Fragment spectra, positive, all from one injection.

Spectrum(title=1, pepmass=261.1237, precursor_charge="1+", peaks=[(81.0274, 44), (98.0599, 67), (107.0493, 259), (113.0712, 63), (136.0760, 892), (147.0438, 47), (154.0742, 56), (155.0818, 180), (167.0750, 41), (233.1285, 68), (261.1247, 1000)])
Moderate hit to cyclo(tyrosyl-prolyl), O=C1C(Cc2ccc(O)cc2)N=C(O)C2CCCN12; C14H16N2O3 as [M+H]+. The formula is firmer than the structure. tR 0.8 min.
Peaks:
- 261.1247: C14H17N2O3+ (precursor)
- 233.1285: C13H17N2O2+ (CO lost)
- 155.0818: C7H11N2O2+
- 147.0438: C9H7O2+
- 136.0760: C8H10NO+
- 113.0712: C5H9N2O+
- 107.0493: C7H7O+
- 98.0599: C5H8NO+

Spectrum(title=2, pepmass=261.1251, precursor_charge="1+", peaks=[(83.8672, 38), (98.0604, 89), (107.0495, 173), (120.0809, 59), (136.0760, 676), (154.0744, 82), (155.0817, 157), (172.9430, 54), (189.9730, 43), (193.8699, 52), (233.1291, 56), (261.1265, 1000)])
[M+H]+ of C14H16N2O3. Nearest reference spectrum cyclo(tyrosyl-prolyl), O=C1C(Cc2ccc(O)cc2)N=C(O)C2CCCN12; the fit is partial, so an isomer is as likely. tR 0.7 min.
Peaks:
- 261.1265: C14H17N2O3+ (precursor)
- 233.1291: C13H17N2O2+ (CO lost)
- 155.0817: C7H11N2O2+
- 154.0744: C7H10N2O2+•
- 136.0760: C8H10NO+
- 107.0495: C7H7O+
- 98.0604: C5H8NO+

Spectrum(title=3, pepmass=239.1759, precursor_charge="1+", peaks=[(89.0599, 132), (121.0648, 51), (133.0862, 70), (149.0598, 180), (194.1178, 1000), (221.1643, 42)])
Ion C13H23N2O2+, likely [M+H]+ of C13H22N2O2; structure open. tR 0.9 min.
Peaks:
- 221.1643: C13H21N2O+ (H2O lost)
- 194.1178: C11H16NO2+ (C2H7N lost)
- 121.0648: C8H9O+
Chance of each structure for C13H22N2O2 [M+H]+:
- 8% CN(C)Cc1cc(CO)cc(CN(C)C)c1O (in silico)
- 6% 2,6-bis[(dimethylamino)methyl]-4-methoxyphenol, COc1cc(CN(C)C)c(O)c(CN(C)C)c1
- 5% CN(C)Cc1cc(CO)c(O)c(CN(C)C)c1 (in silico)
- 81% not listed

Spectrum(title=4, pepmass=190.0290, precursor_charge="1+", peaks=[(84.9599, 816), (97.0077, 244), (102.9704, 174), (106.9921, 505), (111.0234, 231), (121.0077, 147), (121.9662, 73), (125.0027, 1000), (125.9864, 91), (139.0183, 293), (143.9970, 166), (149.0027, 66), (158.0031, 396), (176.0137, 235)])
Unknown. tR 0.7 min.

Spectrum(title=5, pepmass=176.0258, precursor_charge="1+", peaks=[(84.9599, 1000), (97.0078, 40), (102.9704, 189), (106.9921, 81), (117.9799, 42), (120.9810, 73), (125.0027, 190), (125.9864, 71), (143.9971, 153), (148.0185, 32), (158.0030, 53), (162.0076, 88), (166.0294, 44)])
Unassigned. tR 0.8 min.

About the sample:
Mass spectrometer: Q-Exactive
Run details: run type: blank; method: positive mode
Study: DOM Scripps Pier - 02162016 - concentration
